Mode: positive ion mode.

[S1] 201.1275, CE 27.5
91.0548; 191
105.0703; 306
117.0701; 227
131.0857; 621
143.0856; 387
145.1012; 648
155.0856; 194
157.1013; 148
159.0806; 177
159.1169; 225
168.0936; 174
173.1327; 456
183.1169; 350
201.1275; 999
Ion formula C14H17O+; adduct and structure open. Estimated probability 1.00.

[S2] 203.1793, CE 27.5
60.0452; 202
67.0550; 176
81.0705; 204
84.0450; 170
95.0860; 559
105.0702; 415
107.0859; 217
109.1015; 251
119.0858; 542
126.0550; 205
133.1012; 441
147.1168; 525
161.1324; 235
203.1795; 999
Peaks explained: 147.1168 C11H15+, 133.1012 C10H13+, 119.0858 C9H11+, 95.0860 C7H11+. Ion formula C15H23+; adduct and structure open. Estimated probability 1.00.

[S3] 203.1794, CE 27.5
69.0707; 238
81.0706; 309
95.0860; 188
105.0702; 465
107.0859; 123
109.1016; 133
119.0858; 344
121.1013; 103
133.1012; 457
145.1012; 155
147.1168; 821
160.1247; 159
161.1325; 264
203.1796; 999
Fragments: 147.1168 C11H15+, 133.1012 C10H13+, 119.0858 C9H11+, 105.0702 C8H9+. Ion formula C15H23+; adduct and structure open. Estimated probability 1.00.

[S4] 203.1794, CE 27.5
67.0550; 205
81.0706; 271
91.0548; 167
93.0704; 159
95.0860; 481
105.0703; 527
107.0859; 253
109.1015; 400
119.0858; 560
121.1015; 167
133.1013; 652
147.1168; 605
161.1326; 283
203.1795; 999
Ion formula C15H23+; adduct and structure open. Estimated probability 1.00.

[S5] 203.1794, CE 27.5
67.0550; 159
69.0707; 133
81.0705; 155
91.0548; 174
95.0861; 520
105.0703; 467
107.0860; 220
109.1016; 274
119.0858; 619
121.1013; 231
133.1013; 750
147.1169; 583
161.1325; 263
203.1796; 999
Ion formula C15H23+; adduct and structure open. Estimated probability 1.00.

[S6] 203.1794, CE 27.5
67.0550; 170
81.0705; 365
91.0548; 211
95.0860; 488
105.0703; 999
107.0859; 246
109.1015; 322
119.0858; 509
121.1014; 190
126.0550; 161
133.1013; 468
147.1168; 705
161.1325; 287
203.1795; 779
Ion formula C15H23+; adduct and structure open. Estimated probability 1.00.

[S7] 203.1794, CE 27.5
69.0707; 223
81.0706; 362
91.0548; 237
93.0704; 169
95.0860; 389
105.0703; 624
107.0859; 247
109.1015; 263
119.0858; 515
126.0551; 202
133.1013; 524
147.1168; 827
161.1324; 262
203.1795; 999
Fragment formulas: 147.1168 C11H15+, 133.1013 C10H13+, 119.0858 C9H11+, 105.0703 C8H9+, 95.0860 C7H11+, 81.0706 C6H9+. Ion formula C15H23+; adduct and structure open. Estimated probability 1.00.

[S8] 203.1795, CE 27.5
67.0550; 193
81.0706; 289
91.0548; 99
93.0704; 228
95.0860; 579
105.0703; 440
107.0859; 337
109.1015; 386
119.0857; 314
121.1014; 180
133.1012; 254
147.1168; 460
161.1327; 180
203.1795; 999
Ion formula C15H23+; adduct and structure open. Estimated probability 1.00.

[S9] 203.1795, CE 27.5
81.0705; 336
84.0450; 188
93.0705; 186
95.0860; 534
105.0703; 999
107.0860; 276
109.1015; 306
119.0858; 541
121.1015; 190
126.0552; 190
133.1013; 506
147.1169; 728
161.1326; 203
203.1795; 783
Ion formula C15H23+; adduct and structure open. Estimated probability 1.00.

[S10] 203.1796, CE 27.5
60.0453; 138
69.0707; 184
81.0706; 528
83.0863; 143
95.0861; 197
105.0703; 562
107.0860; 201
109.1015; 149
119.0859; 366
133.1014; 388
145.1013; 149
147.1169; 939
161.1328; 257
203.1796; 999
Ion formula C15H23+; adduct and structure open. Estimated probability 1.00.

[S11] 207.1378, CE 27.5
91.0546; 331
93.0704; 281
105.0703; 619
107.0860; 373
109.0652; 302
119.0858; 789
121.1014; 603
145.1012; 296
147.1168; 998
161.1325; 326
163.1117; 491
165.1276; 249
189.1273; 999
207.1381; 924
Likely formula C13H18O2 ([M+H]+, ion C13H19O2+). Estimated probability 0.76.
Candidates for C13H18O2 [M+H]+, with the chance of each: 5% CC1=CCC2(O1)C(C)=CC(=O)CC2(C)C; 5% 4-Oxo-b-ionone, CC(=O)C=CC1=C(C)C(=O)CCC1(C)C; 5% 3,5,5-trimethyl-4-[(E)-3-oxobut-1-enyl]cyclohex-2-en-1-one, CC(=O)C=CC1C(C)=CC(=O)CC1(C)C; 3% C=C1C=CCC(C)(C)C1(O)C=CC(C)=O; 82% something else

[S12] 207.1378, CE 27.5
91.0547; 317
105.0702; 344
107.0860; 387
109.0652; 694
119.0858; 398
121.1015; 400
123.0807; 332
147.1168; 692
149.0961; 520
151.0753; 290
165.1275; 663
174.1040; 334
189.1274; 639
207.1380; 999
Ion formula C13H19O2+; adduct and structure open. Estimated probability 1.00.
Candidates for C13H18O2 [M+H]+, with the chance of each: 6% 4-Oxo-b-ionone, CC(=O)C=CC1=C(C)C(=O)CCC1(C)C; 4% CC1=CCC2(O1)C(C)=CC(=O)CC2(C)C; 4% 3,5,5-trimethyl-4-[(E)-3-oxobut-1-enyl]cyclohex-3-en-1-one, CC(=O)C=CC1=C(C)CC(=O)CC1(C)C; 86% something else

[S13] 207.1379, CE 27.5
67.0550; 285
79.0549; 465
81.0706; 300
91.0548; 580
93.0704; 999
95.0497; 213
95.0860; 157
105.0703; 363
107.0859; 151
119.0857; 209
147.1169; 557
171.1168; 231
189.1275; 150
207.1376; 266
Ion formula C13H19O2+; adduct and structure open. Estimated probability 1.00.

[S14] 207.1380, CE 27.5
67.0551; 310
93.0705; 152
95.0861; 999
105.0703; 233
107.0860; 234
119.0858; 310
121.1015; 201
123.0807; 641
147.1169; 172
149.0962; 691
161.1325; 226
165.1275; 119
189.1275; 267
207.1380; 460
Ion formula C13H19O2+; adduct and structure open. Estimated probability 1.00.
Candidates for C13H18O2 [M+H]+, with the chance of each: 8% 4-Oxo-b-ionone, CC(=O)C=CC1=C(C)C(=O)CCC1(C)C; 5% 3,5,5-trimethyl-4-[(E)-3-oxobut-1-enyl]cyclohex-2-en-1-one, CC(=O)C=CC1C(C)=CC(=O)CC1(C)C; 87% something else

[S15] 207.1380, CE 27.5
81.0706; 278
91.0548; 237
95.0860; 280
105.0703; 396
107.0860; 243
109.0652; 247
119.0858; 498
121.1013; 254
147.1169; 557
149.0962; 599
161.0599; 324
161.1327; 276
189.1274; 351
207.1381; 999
Peaks explained: 149.0962 C10H13O+, 147.1169 C11H15+, 119.0858 C9H11+, 105.0703 C8H9+. Ion formula C13H19O2+; adduct and structure open. Estimated probability 1.00.
Candidates for C13H18O2 [M+H]+, with the chance of each: 6% 4-Oxo-b-ionone, CC(=O)C=CC1=C(C)C(=O)CCC1(C)C; 4% 3,5,5-trimethyl-4-[(E)-3-oxobut-1-enyl]cyclohex-2-en-1-one, CC(=O)C=CC1C(C)=CC(=O)CC1(C)C; 90% something else

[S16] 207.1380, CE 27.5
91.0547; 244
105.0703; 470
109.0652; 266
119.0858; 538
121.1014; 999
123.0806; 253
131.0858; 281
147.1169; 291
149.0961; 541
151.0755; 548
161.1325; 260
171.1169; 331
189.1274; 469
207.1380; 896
Ion formula C13H19O2+; adduct and structure open. Estimated probability 1.00.

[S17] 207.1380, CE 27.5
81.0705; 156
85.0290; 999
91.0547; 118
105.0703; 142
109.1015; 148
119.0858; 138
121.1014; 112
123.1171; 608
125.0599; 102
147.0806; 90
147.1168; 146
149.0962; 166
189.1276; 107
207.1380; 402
Fragments: 149.0962 C10H13O+, 123.1171 C9H15+, 85.0290 C4H5O2+, 81.0705 C6H9+. Ion formula C13H19O2+; adduct and structure open. Estimated probability 1.00.

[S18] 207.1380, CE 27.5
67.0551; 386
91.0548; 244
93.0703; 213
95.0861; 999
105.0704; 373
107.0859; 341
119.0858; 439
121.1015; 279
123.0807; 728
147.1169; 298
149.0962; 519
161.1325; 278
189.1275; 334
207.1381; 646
Ion formula C13H19O2+; adduct and structure open. Estimated probability 1.00.
Candidates for C13H18O2 [M+H]+, with the chance of each: 8% 4-Oxo-b-ionone, CC(=O)C=CC1=C(C)C(=O)CCC1(C)C; 5% 3,5,5-trimethyl-4-[(E)-3-oxobut-1-enyl]cyclohex-2-en-1-one, CC(=O)C=CC1C(C)=CC(=O)CC1(C)C; 87% something else

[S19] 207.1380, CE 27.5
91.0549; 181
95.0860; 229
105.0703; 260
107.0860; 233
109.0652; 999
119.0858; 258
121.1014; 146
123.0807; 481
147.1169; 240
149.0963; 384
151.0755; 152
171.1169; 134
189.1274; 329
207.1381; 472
Peaks explained: 189.1274 C13H17O+, 149.0963 C10H13O+, 123.0807 C8H11O+, 119.0858 C9H11+, 109.0652 C7H9O+, 105.0703 C8H9+. Ion formula C13H19O2+; adduct and structure open. Estimated probability 1.00.
Candidates for C13H18O2 [M+H]+, with the chance of each: 7% 4-Oxo-b-ionone, CC(=O)C=CC1=C(C)C(=O)CCC1(C)C; 5% 3,5,5-trimethyl-4-[(E)-3-oxobut-1-enyl]cyclohex-2-en-1-one, CC(=O)C=CC1C(C)=CC(=O)CC1(C)C; 5% CC1=CCC2(O1)C(C)=CC(=O)CC2(C)C; 83% something else

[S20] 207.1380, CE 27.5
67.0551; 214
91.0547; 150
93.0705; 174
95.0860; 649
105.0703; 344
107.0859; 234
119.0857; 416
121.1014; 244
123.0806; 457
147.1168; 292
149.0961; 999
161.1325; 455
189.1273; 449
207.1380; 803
Ion formula C13H19O2+; adduct and structure open. Estimated probability 1.00.
Candidates for C13H18O2 [M+H]+, with the chance of each: 8% 4-Oxo-b-ionone, CC(=O)C=CC1=C(C)C(=O)CCC1(C)C; 5% 3,5,5-trimethyl-4-[(E)-3-oxobut-1-enyl]cyclohex-2-en-1-one, CC(=O)C=CC1C(C)=CC(=O)CC1(C)C; 87% something else

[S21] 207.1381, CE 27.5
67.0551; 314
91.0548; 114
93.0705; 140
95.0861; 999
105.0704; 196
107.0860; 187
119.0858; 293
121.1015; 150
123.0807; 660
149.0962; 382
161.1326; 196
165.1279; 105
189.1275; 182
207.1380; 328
Ion formula C13H19O2+; adduct and structure open. Estimated probability 1.00.
Candidates for C13H18O2 [M+H]+, with the chance of each: 8% 4-Oxo-b-ionone, CC(=O)C=CC1=C(C)C(=O)CCC1(C)C; 5% 3,5,5-trimethyl-4-[(E)-3-oxobut-1-enyl]cyclohex-2-en-1-one, CC(=O)C=CC1C(C)=CC(=O)CC1(C)C; 87% something else

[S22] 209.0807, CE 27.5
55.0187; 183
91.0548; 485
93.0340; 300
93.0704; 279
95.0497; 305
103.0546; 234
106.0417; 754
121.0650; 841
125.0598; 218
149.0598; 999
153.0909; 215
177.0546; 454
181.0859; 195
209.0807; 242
Ion formula C11H13O4+; adduct and structure open. Estimated probability 1.00.

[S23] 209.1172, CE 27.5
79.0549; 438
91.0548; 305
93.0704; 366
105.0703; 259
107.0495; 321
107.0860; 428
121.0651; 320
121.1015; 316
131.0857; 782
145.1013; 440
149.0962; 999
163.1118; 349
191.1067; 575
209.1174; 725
Ion formula C12H17O3+; adduct and structure open. Estimated probability 1.00.

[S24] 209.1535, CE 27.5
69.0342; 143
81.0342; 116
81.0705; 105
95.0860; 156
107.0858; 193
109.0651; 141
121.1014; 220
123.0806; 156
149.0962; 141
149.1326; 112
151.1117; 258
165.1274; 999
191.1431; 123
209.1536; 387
Ion formula C13H21O2+; adduct and structure open. Estimated probability 1.00.

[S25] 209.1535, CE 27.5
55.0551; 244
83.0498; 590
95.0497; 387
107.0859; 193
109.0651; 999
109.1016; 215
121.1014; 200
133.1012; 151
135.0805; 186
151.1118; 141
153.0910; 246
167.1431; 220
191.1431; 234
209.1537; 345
Ion formula C13H21O2+; adduct and structure open. Estimated probability 1.00.

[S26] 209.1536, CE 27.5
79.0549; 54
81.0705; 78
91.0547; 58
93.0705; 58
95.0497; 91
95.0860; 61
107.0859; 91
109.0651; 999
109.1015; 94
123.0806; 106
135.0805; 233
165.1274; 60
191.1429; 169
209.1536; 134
Ion formula C13H21O2+; adduct and structure open. Estimated probability 1.00.

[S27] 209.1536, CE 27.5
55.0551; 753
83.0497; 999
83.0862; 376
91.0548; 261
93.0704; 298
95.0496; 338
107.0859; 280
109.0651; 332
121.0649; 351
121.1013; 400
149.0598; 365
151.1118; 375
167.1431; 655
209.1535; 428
Ion formula C13H21O2+; adduct and structure open. Estimated probability 1.00.

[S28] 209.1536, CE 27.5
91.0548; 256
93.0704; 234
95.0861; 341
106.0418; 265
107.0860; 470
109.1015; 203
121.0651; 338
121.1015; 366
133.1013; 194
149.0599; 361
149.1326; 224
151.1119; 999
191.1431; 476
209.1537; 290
Ion formula C13H21O2+; adduct and structure open. Estimated probability 1.00.

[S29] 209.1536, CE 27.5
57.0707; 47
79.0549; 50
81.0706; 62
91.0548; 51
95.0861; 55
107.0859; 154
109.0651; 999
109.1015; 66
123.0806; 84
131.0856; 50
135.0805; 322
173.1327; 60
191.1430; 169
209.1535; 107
Ion formula C13H21O2+; adduct and structure open. Estimated probability 1.00.

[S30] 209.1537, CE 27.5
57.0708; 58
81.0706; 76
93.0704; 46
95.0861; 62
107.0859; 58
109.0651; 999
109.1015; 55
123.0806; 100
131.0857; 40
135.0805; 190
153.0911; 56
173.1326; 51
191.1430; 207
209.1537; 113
Likely formula C13H20O2 ([M+H]+, ion C13H21O2+). Estimated probability 0.84.

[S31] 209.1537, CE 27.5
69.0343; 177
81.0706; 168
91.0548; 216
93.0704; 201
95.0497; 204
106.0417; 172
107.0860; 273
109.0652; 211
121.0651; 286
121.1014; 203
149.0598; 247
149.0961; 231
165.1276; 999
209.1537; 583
Peaks explained: 165.1276 C11H17O+, 149.0961 C10H13O+, 121.0651 C8H9O+, 109.0652 C7H9O+, 107.0860 C8H11+, 91.0548 C7H7+. Ion formula C13H21O2+; adduct and structure open. Estimated probability 1.00.

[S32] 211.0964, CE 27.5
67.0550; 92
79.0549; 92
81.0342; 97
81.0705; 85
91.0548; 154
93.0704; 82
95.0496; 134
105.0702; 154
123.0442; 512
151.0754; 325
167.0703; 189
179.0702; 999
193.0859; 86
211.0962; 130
Ion formula C11H15O4+; adduct and structure open. Estimated probability 1.00.

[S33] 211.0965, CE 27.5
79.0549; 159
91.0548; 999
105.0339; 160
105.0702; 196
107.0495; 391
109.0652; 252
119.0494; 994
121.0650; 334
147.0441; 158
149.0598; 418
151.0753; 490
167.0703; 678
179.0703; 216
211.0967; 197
Ion formula C11H15O4+; adduct and structure open. Estimated probability 1.00.

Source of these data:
Organism listed for the study: Taraxacum mongolicum
MS platform: Q Exactive
Dataset: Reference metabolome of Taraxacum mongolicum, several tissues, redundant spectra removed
